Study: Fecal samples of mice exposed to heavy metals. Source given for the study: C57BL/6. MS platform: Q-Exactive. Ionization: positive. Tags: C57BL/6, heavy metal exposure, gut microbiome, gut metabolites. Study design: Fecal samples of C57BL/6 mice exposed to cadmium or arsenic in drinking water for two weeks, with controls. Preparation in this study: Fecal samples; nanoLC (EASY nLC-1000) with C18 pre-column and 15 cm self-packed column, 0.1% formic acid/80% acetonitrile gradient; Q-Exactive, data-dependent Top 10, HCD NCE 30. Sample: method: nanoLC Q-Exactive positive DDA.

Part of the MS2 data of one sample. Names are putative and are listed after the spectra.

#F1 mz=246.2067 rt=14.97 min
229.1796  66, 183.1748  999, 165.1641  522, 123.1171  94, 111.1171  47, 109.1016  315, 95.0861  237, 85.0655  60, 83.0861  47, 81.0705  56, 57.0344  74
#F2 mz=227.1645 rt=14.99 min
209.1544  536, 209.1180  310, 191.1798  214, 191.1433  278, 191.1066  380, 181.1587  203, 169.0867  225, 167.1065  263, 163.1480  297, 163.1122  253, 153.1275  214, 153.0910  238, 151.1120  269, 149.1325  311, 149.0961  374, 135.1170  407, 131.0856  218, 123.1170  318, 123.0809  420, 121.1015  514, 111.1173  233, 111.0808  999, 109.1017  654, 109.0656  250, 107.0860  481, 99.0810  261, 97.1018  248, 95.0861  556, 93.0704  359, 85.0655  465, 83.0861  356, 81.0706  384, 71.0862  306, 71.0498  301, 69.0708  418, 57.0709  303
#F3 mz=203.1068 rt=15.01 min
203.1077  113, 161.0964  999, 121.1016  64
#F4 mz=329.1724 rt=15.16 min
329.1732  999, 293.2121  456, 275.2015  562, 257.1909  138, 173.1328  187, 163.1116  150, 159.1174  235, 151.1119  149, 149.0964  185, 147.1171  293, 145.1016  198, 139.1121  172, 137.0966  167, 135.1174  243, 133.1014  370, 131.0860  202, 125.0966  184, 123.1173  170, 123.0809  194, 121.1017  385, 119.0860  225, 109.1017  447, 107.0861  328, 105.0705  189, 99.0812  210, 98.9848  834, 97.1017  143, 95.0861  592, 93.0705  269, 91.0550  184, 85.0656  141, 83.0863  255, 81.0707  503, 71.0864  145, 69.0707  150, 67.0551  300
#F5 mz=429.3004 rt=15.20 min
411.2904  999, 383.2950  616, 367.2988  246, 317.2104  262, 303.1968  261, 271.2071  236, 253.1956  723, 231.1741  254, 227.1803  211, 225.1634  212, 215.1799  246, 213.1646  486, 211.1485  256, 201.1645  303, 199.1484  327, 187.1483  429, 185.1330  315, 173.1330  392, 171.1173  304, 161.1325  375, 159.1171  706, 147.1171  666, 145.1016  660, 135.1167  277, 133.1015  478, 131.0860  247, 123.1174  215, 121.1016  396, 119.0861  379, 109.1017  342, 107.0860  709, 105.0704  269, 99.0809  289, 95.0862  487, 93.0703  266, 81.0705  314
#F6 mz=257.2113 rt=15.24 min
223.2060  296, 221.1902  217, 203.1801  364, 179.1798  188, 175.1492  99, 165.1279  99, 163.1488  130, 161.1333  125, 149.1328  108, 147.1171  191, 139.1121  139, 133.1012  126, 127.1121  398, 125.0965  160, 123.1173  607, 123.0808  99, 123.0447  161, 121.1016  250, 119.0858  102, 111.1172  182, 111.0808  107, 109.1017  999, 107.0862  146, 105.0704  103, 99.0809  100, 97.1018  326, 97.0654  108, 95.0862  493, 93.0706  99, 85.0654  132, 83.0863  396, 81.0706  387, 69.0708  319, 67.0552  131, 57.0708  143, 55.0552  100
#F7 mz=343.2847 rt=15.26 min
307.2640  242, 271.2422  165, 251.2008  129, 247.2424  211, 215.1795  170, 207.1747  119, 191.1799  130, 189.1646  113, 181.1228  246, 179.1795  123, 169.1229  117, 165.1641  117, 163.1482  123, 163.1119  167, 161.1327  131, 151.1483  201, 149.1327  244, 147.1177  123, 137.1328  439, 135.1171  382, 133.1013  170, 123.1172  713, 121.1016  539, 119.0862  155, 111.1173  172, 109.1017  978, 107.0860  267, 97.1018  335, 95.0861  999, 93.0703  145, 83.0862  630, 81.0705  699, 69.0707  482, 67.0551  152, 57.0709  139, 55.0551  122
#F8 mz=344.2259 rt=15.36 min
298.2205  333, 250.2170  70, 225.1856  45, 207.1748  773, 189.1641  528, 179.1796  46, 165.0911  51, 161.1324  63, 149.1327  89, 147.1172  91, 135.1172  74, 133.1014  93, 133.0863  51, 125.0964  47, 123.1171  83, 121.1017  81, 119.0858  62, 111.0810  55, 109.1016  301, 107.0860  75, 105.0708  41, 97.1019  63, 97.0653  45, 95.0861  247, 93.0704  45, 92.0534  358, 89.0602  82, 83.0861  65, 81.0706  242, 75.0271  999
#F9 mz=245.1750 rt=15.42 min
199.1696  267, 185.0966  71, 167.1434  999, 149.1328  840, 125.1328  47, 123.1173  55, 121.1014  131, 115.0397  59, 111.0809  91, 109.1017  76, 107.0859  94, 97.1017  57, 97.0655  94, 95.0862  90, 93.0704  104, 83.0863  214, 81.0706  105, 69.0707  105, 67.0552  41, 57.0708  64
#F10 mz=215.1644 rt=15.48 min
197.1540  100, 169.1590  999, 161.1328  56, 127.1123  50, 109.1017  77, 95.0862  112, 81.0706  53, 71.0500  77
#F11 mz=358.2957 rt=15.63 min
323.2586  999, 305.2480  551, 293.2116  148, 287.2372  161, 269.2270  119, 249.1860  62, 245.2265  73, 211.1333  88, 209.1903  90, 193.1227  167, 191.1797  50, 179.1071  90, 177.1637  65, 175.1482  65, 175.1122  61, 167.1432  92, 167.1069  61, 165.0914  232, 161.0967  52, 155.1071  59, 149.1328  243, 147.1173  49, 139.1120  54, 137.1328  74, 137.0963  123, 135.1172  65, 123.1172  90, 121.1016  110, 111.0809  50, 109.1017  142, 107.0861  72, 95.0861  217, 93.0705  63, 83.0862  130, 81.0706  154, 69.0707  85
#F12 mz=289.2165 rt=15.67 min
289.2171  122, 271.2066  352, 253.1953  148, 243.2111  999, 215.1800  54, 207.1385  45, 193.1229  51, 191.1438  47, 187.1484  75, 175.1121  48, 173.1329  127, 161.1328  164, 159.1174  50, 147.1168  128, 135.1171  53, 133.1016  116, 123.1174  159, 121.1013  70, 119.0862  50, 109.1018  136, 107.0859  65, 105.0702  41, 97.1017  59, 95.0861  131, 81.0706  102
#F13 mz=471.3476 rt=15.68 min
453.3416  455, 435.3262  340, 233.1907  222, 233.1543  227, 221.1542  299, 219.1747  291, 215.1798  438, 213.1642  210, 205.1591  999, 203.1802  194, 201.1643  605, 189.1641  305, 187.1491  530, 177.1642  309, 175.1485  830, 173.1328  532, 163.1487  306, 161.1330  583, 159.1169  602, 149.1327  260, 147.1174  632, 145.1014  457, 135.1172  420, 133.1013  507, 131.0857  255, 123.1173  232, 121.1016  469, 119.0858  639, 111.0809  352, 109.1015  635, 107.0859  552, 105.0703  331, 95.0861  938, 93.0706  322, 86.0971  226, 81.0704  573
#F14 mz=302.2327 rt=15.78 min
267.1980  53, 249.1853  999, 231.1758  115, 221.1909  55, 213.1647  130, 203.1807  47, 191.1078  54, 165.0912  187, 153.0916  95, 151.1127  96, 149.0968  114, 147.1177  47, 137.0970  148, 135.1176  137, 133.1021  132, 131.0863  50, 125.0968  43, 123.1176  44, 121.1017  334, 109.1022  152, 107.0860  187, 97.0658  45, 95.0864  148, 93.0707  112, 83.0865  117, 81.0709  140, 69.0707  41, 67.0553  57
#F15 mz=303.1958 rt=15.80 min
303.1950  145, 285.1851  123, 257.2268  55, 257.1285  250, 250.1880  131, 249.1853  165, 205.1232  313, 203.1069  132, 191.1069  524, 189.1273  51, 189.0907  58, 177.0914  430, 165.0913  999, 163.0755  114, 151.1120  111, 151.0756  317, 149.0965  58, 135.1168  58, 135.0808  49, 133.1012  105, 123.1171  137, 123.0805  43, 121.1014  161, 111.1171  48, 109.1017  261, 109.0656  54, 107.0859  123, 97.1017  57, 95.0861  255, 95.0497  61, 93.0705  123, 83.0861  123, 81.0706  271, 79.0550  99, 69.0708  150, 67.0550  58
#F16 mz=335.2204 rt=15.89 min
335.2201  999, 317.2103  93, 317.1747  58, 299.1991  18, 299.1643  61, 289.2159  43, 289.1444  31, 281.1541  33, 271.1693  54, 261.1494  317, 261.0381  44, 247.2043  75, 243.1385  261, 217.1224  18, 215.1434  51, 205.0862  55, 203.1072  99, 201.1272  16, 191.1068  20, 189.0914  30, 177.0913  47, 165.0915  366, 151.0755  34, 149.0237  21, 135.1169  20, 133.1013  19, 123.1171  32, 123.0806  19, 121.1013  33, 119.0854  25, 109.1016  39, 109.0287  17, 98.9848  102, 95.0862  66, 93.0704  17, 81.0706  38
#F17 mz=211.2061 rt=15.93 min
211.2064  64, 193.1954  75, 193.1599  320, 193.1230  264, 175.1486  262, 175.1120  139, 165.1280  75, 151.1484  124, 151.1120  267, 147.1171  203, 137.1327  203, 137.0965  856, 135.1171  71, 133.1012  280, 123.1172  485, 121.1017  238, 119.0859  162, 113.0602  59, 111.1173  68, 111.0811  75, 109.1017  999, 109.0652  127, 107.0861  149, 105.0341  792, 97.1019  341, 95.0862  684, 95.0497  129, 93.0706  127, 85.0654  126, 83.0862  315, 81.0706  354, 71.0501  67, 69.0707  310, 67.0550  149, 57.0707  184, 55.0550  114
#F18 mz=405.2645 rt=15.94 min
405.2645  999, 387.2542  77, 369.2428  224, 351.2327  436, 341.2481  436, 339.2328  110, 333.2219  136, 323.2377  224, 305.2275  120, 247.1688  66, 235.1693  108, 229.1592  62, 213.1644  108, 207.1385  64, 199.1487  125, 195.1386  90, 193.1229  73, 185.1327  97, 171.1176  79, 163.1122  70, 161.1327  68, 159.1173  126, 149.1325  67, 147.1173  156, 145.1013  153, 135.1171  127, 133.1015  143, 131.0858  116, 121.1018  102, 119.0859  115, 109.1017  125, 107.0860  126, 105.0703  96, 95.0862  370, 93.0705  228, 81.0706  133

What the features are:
F1 (246.2067): Ion formula C13H28NO3+; adduct and structure open.
Assigned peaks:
- 229.1796 C13H25O3+ (loss of NH3)
- 183.1748 C12H23O+ (loss of CH5NO2)
- 165.1641 C12H21+ (loss of CH7NO3)
- 123.1171 C9H15+
- 111.1171 C8H15+
- 109.1016 C8H13+
- 95.0861 C7H11+
- 85.0655 C5H9O+
- 83.0861 C6H11+
- 81.0705 C6H9+
- 57.0344 C3H5O+
F2 (227.1645): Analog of Walleminone (C=C1CC(O)C(O)C(C)C(=O)CC2C1CC2(C)C); mass difference -26.0157, -C2H2. 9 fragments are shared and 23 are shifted. Ion C13H23O3+, neutral C13H22O3. The formula is firmer than the structure.
Assigned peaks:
- 209.1544 C13H21O2+ (loss of H2O)
- 191.1433 C13H19O+ (loss of 2 H2O)
- 167.1065 C10H15O2+ (loss of C3H8O)
- 163.1480 C12H19+ (loss of CH2O2 + H2O)
- 163.1122 C11H15O+ (loss of C2H8O2)
- 153.1275 C10H17O+ (loss of C3H6O2)
- 153.0910 C9H13O2+ (loss of C4H10O)
- 151.1120 C10H15O+ (loss of C3H8O2)
- 149.1325 C11H17+ (loss of C2H6O3)
- 149.0961 C10H13O+ (loss of C3H10O2)
- 135.1170 C10H15+ (loss of C3H8O3)
- 123.1170 C9H15+
- 123.0809 C8H11O+
- 121.1015 C9H13+
- 111.1173 C8H15+
- 111.0808 C7H11O+
- 109.1017 C8H13+
- 109.0656 C7H9O+
- 107.0860 C8H11+
- 99.0810 C6H11O+
- 97.1018 C7H13+
- 95.0861 C7H11+
- 93.0704 C7H9+
- 85.0655 C5H9O+
- 83.0861 C6H11+
- 81.0706 C6H9+
- 71.0498 C4H7O+
- 69.0708 C5H9+
- 57.0709 C4H9+
F3 (203.1068): Ion formula C13H15O2+; adduct and structure open.
Assigned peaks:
- 203.1077 C13H15O2+ precursor
- 161.0964 C11H13O+ (loss of C2H2O)
- 121.1016 C9H13+ (loss of C4H2O2)
F4 (329.1724): Ion C18H26NaO4+, likely [M+Na]+ of C18H26O4; structure open. This ion alone may not settle the call.
Assigned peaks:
- 329.1732 C18H26NaO4+ precursor
- 173.1328 C13H17+
- 163.1116 C11H15O+
- 159.1174 C12H15+
- 151.1119 C10H15O+
- 149.0964 C10H13O+
- 147.1171 C11H15+
- 145.1016 C11H13+
- 139.1121 C9H15O+
- 137.0966 C9H13O+
- 135.1174 C10H15+
- 133.1014 C10H13+
- 131.0860 C10H11+
- 125.0966 C8H13O+
- 123.1173 C9H15+
- 123.0809 C8H11O+
- 121.1017 C9H13+
- 119.0860 C9H11+
- 109.1017 C8H13+
- 107.0861 C8H11+
- 105.0705 C8H9+
- 99.0812 C6H11O+
- 97.1017 C7H13+
- 95.0861 C7H11+
- 93.0705 C7H9+
- 91.0550 C7H7+
- 85.0656 C5H9O+
- 83.0863 C6H11+
- 81.0707 C6H9+
- 71.0864 C5H11+
- 69.0707 C5H9+
- 67.0551 C5H7+
F5 (429.3004): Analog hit: diosgenin | CC1CCC2(OC1)OC1CC3C4CC=C5CC(O)CCC5(C)C4CCC3(C)C1C2C | [M+H-H2O]+ | delta +31.9898 | +O2. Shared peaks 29, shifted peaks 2. That gives C27H41O4+. Treat the relationship as a lead only.
Assigned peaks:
- 411.2904 C27H39O3+ (loss of H2O)
- 303.1968 C19H27O3+
- 271.2071 C19H27O+
- 253.1956 C19H25+
- 227.1803 C17H23+
- 215.1799 C16H23+
- 213.1646 C16H21+
- 201.1645 C15H21+
- 199.1484 C15H19+
- 187.1483 C14H19+
- 185.1330 C14H17+
- 173.1330 C13H17+
- 171.1173 C13H15+
- 161.1325 C12H17+
- 159.1171 C12H15+
- 147.1171 C11H15+
- 145.1016 C11H13+
- 135.1167 C10H15+
- 133.1015 C10H13+
- 131.0860 C10H11+
- 121.1016 C9H13+
- 119.0861 C9H11+
- 109.1017 C8H13+
- 107.0860 C8H11+
- 105.0704 C8H9+
- 95.0862 C7H11+
- 93.0703 C7H9+
- 81.0705 C6H9+
F6 (257.2113): Ion C15H29O3+, likely [M+H]+ of C15H28O3; structure open.
Assigned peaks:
- 221.1902 C15H25O+ (loss of 2 H2O)
- 203.1801 C15H23+ (loss of 3 H2O)
- 179.1798 C13H23+ (loss of C2H6O3)
- 175.1492 C13H19+ (loss of C2H10O3)
- 163.1488 C12H19+ (loss of C3H10O3)
- 161.1333 C12H17+ (loss of C3H12O3)
- 139.1121 C9H15O+
- 133.1012 C10H13+
- 127.1121 C8H15O+
- 125.0965 C8H13O+
- 123.1173 C9H15+
- 123.0808 C8H11O+
- 121.1016 C9H13+
- 119.0858 C9H11+
- 111.1172 C8H15+
- 111.0808 C7H11O+
- 109.1017 C8H13+
- 107.0862 C8H11+
- 105.0704 C8H9+
- 99.0809 C6H11O+
- 97.1018 C7H13+
- 97.0654 C6H9O+
- 95.0862 C7H11+
- 93.0706 C7H9+
- 85.0654 C5H9O+
- 83.0863 C6H11+
- 81.0706 C6H9+
- 69.0708 C5H9+
- 67.0552 C5H7+
- 57.0708 C4H9+
- 55.0552 C4H7+
F7 (343.2847): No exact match. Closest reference: 11-deoxy Prostaglandin F1-beta, CCCCCC(O)C=CC1CCC(O)C1CCCCCCC(=O)O ([M+H]+ 341.2686), shifted by +2.0157 (+H2). 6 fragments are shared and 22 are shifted. So [M+H]+ of C20H38O4. Treat the relationship as a lead only.
Assigned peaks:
- 307.2640 C20H35O2+ (loss of 2 H2O)
- 271.2422 C20H31+ (loss of H8O4)
- 179.1795 C13H23+
- 165.1641 C12H21+
- 163.1482 C12H19+
- 161.1327 C12H17+
- 151.1483 C11H19+
- 149.1327 C11H17+
- 147.1177 C11H15+
- 137.1328 C10H17+
- 135.1171 C10H15+
- 133.1013 C10H13+
- 123.1172 C9H15+
- 121.1016 C9H13+
- 119.0862 C9H11+
- 111.1173 C8H15+
- 109.1017 C8H13+
- 107.0860 C8H11+
- 97.1018 C7H13+
- 95.0861 C7H11+
- 93.0703 C7H9+
- 83.0862 C6H11+
- 81.0705 C6H9+
- 69.0707 C5H9+
- 67.0551 C5H7+
F8 (344.2259): Ion C18H34NO3S+, likely [M+H]+ of C18H33NO3S; structure open.
Assigned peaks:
- 298.2205 C17H32NOS+ (loss of CH2O2)
- 250.2170 C16H28NO+ (loss of C2H6O2S)
- 225.1856 C14H25O2+
- 207.1748 C14H23O+
- 189.1641 C14H21+
- 179.1796 C13H23+
- 165.0911 C10H13O2+
- 161.1324 C12H17+
- 149.1327 C11H17+
- 147.1172 C11H15+
- 135.1172 C10H15+
- 133.1014 C10H13+
- 125.0964 C8H13O+
- 123.1171 C9H15+
- 121.1017 C9H13+
- 119.0858 C9H11+
- 111.0810 C7H11O+
- 109.1016 C8H13+
- 107.0860 C8H11+
- 105.0708 C8H9+
- 97.1019 C7H13+
- 97.0653 C6H9O+
- 95.0861 C7H11+
- 93.0704 C7H9+
- 92.0534 C3H10NS+
- 83.0861 C6H11+
- 81.0706 C6H9+
- 75.0271 C3H7S+
F9 (245.1750): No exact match. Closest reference: Dodecanedioic acid, O=C(O)CCCCCCCCCCC(=O)O ([M+H]+ 231.1591), shifted by +14.0157 (+CH2). (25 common, 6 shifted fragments) Formula C13H24O4, [M+H]+. Likely change: one more CH2 (methylated form or homolog). The scaffold is a hypothesis.
Assigned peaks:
- 199.1696 C12H23O2+ (loss of CH2O2)
- 167.1434 C11H19O+ (loss of C2H6O3)
- 149.1328 C11H17+ (loss of C2H8O4)
- 125.1328 C9H17+
- 123.1173 C9H15+
- 121.1014 C9H13+
- 111.0809 C7H11O+
- 109.1017 C8H13+
- 107.0859 C8H11+
- 97.1017 C7H13+
- 97.0655 C6H9O+
- 95.0862 C7H11+
- 93.0704 C7H9+
- 83.0863 C6H11+
- 81.0706 C6H9+
- 69.0707 C5H9+
- 67.0552 C5H7+
- 57.0708 C4H9+
F10 (215.1644): Level 3: related to the [M+H-H2O]+ ion of Sebacic acid, O=C(O)CCCCCCCCC(=O)O, with +C2H6 (+30.0470 Da). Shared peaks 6, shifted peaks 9. That gives C12H23O3+. Treat the relationship as a lead only.
Assigned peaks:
- 197.1540 C12H21O2+ (loss of H2O)
- 169.1590 C11H21O+ (loss of CH2O2)
- 161.1328 C12H17+ (loss of 3 H2O)
- 127.1123 C8H15O+ (loss of C4H8O2)
- 109.1017 C8H13+
- 95.0862 C7H11+
- 81.0706 C6H9+
F11 (358.2957): Ion formula C20H40NO4+; adduct and structure open.
Assigned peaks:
- 323.2586 C20H35O3+ (loss of H2O + NH3)
- 305.2480 C20H33O2+ (loss of 2 H2O + NH3)
- 287.2372 C20H31O+ (loss of H9NO3)
- 269.2270 C20H29+ (loss of H11NO4)
- 245.2265 C18H29+
- 209.1903 C14H25O+
- 193.1227 C12H17O2+
- 191.1797 C14H23+
- 179.1071 C11H15O2+
- 177.1637 C13H21+
- 175.1482 C13H19+
- 175.1122 C12H15O+
- 167.1432 C11H19O+
- 167.1069 C10H15O2+
- 165.0914 C10H13O2+
- 161.0967 C11H13O+
- 155.1071 C9H15O2+
- 149.1328 C11H17+
- 147.1173 C11H15+
- 139.1120 C9H15O+
- 137.1328 C10H17+
- 137.0963 C9H13O+
- 135.1172 C10H15+
- 123.1172 C9H15+
- 121.1016 C9H13+
- 111.0809 C7H11O+
- 109.1017 C8H13+
- 107.0861 C8H11+
- 95.0861 C7H11+
- 93.0705 C7H9+
- 83.0862 C6H11+
- 81.0706 C6H9+
- 69.0707 C5H9+
F12 (289.2165): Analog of Valerenic acid (CC(=CC1CCC(C)C2CCC(C)=C12)C(=O)O); mass difference +54.0470, +C4H6. 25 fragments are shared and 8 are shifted. Likely C19H28O2, observed as [M+H]+. Treat the relationship as a lead only.
Assigned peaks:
- 289.2171 C19H29O2+ precursor
- 271.2066 C19H27O+ (loss of H2O)
- 253.1953 C19H25+ (loss of 2 H2O)
- 243.2111 C18H27+ (loss of CH2O2)
- 215.1800 C16H23+ (loss of C3H6O2)
- 207.1385 C13H19O2+ (loss of C6H10)
- 193.1229 C12H17O2+ (loss of C7H12)
- 191.1438 C13H19O+ (loss of C6H10O)
- 187.1484 C14H19+
- 175.1121 C12H15O+
- 173.1329 C13H17+
- 161.1328 C12H17+
- 159.1174 C12H15+
- 147.1168 C11H15+
- 135.1171 C10H15+
- 133.1016 C10H13+
- 123.1174 C9H15+
- 121.1013 C9H13+
- 119.0862 C9H11+
- 109.1018 C8H13+
- 107.0859 C8H11+
- 105.0702 C8H9+
- 97.1017 C7H13+
- 95.0861 C7H11+
- 81.0706 C6H9+
F13 (471.3476): Precursor ion composition C30H47O4+; no structure assigned.
Assigned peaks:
- 435.3262 C30H43O2+ (loss of 2 H2O)
- 233.1907 C16H25O+
- 233.1543 C15H21O2+
- 221.1542 C14H21O2+
- 219.1747 C15H23O+
- 215.1798 C16H23+
- 213.1642 C16H21+
- 205.1591 C14H21O+
- 203.1802 C15H23+
- 201.1643 C15H21+
- 189.1641 C14H21+
- 187.1491 C14H19+
- 177.1642 C13H21+
- 175.1485 C13H19+
- 173.1328 C13H17+
- 163.1487 C12H19+
- 161.1330 C12H17+
- 159.1169 C12H15+
- 149.1327 C11H17+
- 147.1174 C11H15+
- 145.1014 C11H13+
- 135.1172 C10H15+
- 133.1013 C10H13+
- 131.0857 C10H11+
- 123.1173 C9H15+
- 121.1016 C9H13+
- 119.0858 C9H11+
- 111.0809 C7H11O+
- 109.1015 C8H13+
- 107.0859 C8H11+
- 105.0703 C8H9+
- 95.0861 C7H11+
- 93.0706 C7H9+
- 81.0704 C6H9+
F14 (302.2327): Ion C16H32NO4+, likely [M+NH4]+ of C16H28O4; structure open.
Assigned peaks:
- 267.1980 C16H27O3+ (loss of H2O + NH3)
- 249.1853 C16H25O2+ (loss of 2 H2O + NH3)
- 231.1758 C16H23O+ (loss of H9NO3)
- 221.1909 C15H25O+ (loss of CH7NO3)
- 213.1647 C16H21+ (loss of H11NO4)
- 203.1807 C15H23+ (loss of CH9NO4)
- 165.0912 C10H13O2+
- 153.0916 C9H13O2+
- 151.1127 C10H15O+
- 149.0968 C10H13O+
- 147.1177 C11H15+
- 137.0970 C9H13O+
- 135.1176 C10H15+
- 133.1021 C10H13+
- 131.0863 C10H11+
- 125.0968 C8H13O+
- 123.1176 C9H15+
- 121.1017 C9H13+
- 109.1022 C8H13+
- 107.0860 C8H11+
- 97.0658 C6H9O+
- 95.0864 C7H11+
- 93.0707 C7H9+
- 83.0865 C6H11+
- 81.0709 C6H9+
- 69.0707 C5H9+
- 67.0553 C5H7+
F15 (303.1958): Ion formula C19H27O3+; adduct and structure open.
Assigned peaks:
- 303.1950 C19H27O3+ precursor
- 285.1851 C19H25O2+ (loss of H2O)
- 249.1853 C16H25O2+ (loss of C3H2O)
- 205.1232 C13H17O2+ (loss of C6H10O)
- 203.1069 C13H15O2+
- 191.1069 C12H15O2+
- 189.1273 C13H17O+
- 177.0914 C11H13O2+
- 165.0913 C10H13O2+
- 163.0755 C10H11O2+
- 151.1120 C10H15O+
- 151.0756 C9H11O2+
- 149.0965 C10H13O+
- 135.1168 C10H15+
- 135.0808 C9H11O+
- 133.1012 C10H13+
- 123.1171 C9H15+
- 123.0805 C8H11O+
- 121.1014 C9H13+
- 111.1171 C8H15+
- 109.1017 C8H13+
- 109.0656 C7H9O+
- 107.0859 C8H11+
- 97.1017 C7H13+
- 95.0861 C7H11+
- 95.0497 C6H7O+
- 93.0705 C7H9+
- 83.0861 C6H11+
- 81.0706 C6H9+
- 79.0550 C6H7+
- 69.0708 C5H9+
- 67.0550 C5H7+
F16 (335.2204): Ion formula C18H32NaO4+; adduct and structure open. This ion alone may not settle the call.
Assigned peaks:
- 335.2201 C18H32NaO4+ precursor
- 317.2103 C18H30NaO3+ (loss of H2O)
- 289.2159 C17H30NaO2+ (loss of CH2O2)
- 247.2043 C15H28NaO+ (loss of C3H4O3)
- 215.1434 C15H19O+
- 177.0913 C11H13O2+
- 165.0915 C10H13O2+
- 151.0755 C9H11O2+
- 135.1169 C10H15+
- 133.1013 C10H13+
- 123.1171 C9H15+
- 123.0806 C8H11O+
- 121.1013 C9H13+
- 119.0854 C9H11+
- 109.1016 C8H13+
- 109.0287 C6H5O2+
- 95.0862 C7H11+
- 93.0704 C7H9+
- 81.0706 C6H9+
F17 (211.2061): Ion C14H27O+, likely [M+H]+ of C14H26O; structure open.
Assigned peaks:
- 211.2064 C14H27O+ precursor
- 193.1954 C14H25+ (loss of H2O)
- 151.1484 C11H19+ (loss of C3H8O)
- 137.1327 C10H17+ (loss of C4H10O)
- 123.1172 C9H15+ (loss of C5H12O)
- 111.1173 C8H15+
- 111.0811 C7H11O+
- 109.1017 C8H13+
- 107.0861 C8H11+
- 97.1019 C7H13+
- 95.0862 C7H11+
- 93.0706 C7H9+
- 85.0654 C5H9O+
- 83.0862 C6H11+
- 81.0706 C6H9+
- 71.0501 C4H7O+
- 69.0707 C5H9+
- 67.0550 C5H7+
- 57.0707 C4H9+
- 55.0550 C4H7+
F18 (405.2645): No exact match. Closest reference: Muricholic acid, CC(CCC(=O)O)C1CCC2C3C(O)C(O)C4CC(O)CCC4(C)C3CCC12C ([M+H]+ 409.2949), shifted by -4.0313 (-H4). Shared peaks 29, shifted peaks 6. Formula C24H36O5, [M+H]+. The formula is firmer than the structure.
Assigned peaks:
- 405.2645 C24H37O5+ precursor
- 369.2428 C24H33O3+ (loss of 2 H2O)
- 351.2327 C24H31O2+ (loss of 3 H2O)
- 339.2328 C23H31O2+ (loss of CH6O3)
- 333.2219 C24H29O+ (loss of H8O4)
- 305.2275 C23H29+
- 213.1644 C16H21+
- 207.1385 C13H19O2+
- 199.1487 C15H19+
- 195.1386 C12H19O2+
- 193.1229 C12H17O2+
- 185.1327 C14H17+
- 171.1176 C13H15+
- 163.1122 C11H15O+
- 161.1327 C12H17+
- 159.1173 C12H15+
- 149.1325 C11H17+
- 147.1173 C11H15+
- 145.1013 C11H13+
- 135.1171 C10H15+
- 133.1015 C10H13+
- 131.0858 C10H11+
- 121.1018 C9H13+
- 119.0859 C9H11+
- 109.1017 C8H13+
- 107.0860 C8H11+
- 105.0703 C8H9+
- 95.0862 C7H11+
- 93.0705 C7H9+
- 81.0706 C6H9+
